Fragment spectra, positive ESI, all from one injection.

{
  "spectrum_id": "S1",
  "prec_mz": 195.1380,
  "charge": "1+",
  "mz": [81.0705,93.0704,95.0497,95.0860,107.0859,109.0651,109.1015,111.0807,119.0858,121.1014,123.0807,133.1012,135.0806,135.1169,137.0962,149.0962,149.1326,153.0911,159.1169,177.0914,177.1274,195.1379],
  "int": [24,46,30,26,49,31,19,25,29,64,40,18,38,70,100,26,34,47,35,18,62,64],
  "ion": ["C6H9+","C7H9+","C6H7O+","C7H11+","C8H11+","C7H9O+","C8H13+","C7H11O+","C9H11+","","","","","C10H15+","","C10H13O+","C11H17+","C9H13O2+","C12H15+","","C12H17O+","C12H19O2+ precursor"]
}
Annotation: Composition C12H19O2+; not identified further. Retention time: 6.5 min.

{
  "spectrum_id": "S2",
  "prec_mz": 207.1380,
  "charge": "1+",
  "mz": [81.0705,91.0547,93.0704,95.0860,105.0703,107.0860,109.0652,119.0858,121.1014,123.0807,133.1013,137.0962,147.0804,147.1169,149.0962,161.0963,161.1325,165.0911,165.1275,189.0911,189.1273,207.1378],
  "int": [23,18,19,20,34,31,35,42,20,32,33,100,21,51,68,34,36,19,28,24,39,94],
  "ion": ["C6H9+","C7H7+","C7H9+","C7H11+","C8H9+","C8H11+","C7H9O+","C9H11+","","","","","C10H11O+","C11H15+","C10H13O+","C11H13O+","C12H17+","C10H13O2+","C11H17O+","","C13H17O+","C13H19O2+ precursor"]
}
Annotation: Composition C13H19O2+; not identified further. Retention time: 6.3 min.

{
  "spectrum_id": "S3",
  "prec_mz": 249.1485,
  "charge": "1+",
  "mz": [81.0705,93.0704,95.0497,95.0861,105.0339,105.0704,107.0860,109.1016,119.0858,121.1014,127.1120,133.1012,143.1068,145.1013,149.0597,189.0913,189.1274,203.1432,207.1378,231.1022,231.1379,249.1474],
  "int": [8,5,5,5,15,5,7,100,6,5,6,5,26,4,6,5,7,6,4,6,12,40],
  "ion": ["C6H9+","C7H9+","C6H7O+","C7H11+","C7H5O+","C8H9+","C8H11+","C8H13+","C9H11+","","C8H15O+","","C8H15O2+","C11H13+","C9H9O2+","C12H13O2+","C13H17O+","C14H19O+","C13H19O2+","","C15H19O2+","C15H21O3+ precursor"]
}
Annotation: Composition C15H21O3+; not identified further. Retention time: 6.8 min.

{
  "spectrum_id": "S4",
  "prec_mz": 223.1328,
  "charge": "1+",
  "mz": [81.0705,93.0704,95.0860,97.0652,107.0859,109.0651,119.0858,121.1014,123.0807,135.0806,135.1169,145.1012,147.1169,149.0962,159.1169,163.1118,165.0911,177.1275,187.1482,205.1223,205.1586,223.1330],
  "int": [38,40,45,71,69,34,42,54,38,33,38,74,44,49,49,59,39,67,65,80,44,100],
  "ion": ["C6H9+","C7H9+","C7H11+","C6H9O+","C8H11+","C7H9O+","C9H11+","","","","C10H15+","C11H13+","C11H15+","C10H13O+","C12H15+","C11H15O+","C10H13O2+","C12H17O+","","C13H17O2+","","C13H19O3+ precursor"]
}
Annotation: Composition C13H19O3+; not identified further. Retention time: 6.8 min.

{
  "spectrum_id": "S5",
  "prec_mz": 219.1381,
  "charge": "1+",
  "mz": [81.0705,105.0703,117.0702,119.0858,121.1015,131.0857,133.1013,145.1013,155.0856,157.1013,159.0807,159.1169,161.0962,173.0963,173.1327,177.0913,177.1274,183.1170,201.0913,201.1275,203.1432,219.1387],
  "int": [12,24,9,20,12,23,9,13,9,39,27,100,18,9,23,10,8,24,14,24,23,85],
  "ion": ["C6H9+","C8H9+","C9H9+","C9H11+","","C10H11+","","C11H13+","C12H11+","C12H13+","C11H11O+","C12H15+","C11H13O+","C12H13O+","C13H17+","C11H13O2+","C12H17O+","C14H15+","","C14H17O+","","C14H19O2+ precursor"]
}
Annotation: Composition C14H19O2+; not identified further. Retention time: 6.9 min.

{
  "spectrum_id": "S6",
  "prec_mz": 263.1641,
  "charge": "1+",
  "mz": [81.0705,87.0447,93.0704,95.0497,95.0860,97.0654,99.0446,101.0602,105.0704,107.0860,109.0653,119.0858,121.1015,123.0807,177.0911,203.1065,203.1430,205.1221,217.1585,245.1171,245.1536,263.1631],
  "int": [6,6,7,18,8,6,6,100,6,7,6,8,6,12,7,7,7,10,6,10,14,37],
  "ion": ["C6H9+","C4H7O2+","C7H9+","C6H7O+","C7H11+","C6H9O+","C5H7O2+","C5H9O2+","C8H9+","C8H11+","C7H9O+","C9H11+","","","C11H13O2+","C13H15O2+","C14H19O+","C13H17O2+","C15H21O+","","C16H21O2+","C16H23O3+ precursor"]
}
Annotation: Composition C16H23O3+; not identified further. Retention time: 6.9 min.

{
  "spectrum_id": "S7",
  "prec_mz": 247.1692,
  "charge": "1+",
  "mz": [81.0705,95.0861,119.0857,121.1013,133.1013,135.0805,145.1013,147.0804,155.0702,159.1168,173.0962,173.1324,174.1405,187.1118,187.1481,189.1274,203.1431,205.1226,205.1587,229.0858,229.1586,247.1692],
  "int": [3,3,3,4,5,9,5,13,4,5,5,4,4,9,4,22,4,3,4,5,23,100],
  "ion": ["C6H9+","C7H11+","C9H11+","","","","C11H13+","C10H11O+","","C12H15+","C12H13O+","C13H17+","C13H18+•","C13H15O+","C14H19+","C13H17O+","C14H19O+","C13H17O2+","C14H21O+","","C16H21O+","C16H23O2+ precursor"]
}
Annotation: Composition C16H23O2+; not identified further. Retention time: 6.4 min.
Candidates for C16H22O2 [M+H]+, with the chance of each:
  CC(=O)C=C(C)C=CC1C(C)=CC(=O)CC1(C)C: 0.06
  10-butyl-2-methyltricyclo[6.3.0.01,5]undec-10-ene-3,7-dione, CCCCC1=CC23C(CC(=O)C2C)CC(=O)C3C1: 0.05
  something else: 0.89

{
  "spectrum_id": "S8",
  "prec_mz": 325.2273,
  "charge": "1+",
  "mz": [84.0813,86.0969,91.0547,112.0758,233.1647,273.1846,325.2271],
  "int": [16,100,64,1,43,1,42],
  "ion": ["C5H10N+","C5H12N+","C7H7+ benzyl/tropylium","C6H10NO+","C14H21N2O+","","C21H29N2O+ precursor"]
}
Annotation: Putatively Denatonium (C21H29N2O, [M]+): CC[N+](CC)(CC(=O)Nc1c(C)cccc1C)Cc1ccccc1. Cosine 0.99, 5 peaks. Retention time: 6.8 min.

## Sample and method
Source given for the study: Lingulodinium
MS platform: Q Exactive
Setting: coastal pier, red tide bloom
Material: sea spray aerosol (PPL extracted)
Method: positive mode
Project: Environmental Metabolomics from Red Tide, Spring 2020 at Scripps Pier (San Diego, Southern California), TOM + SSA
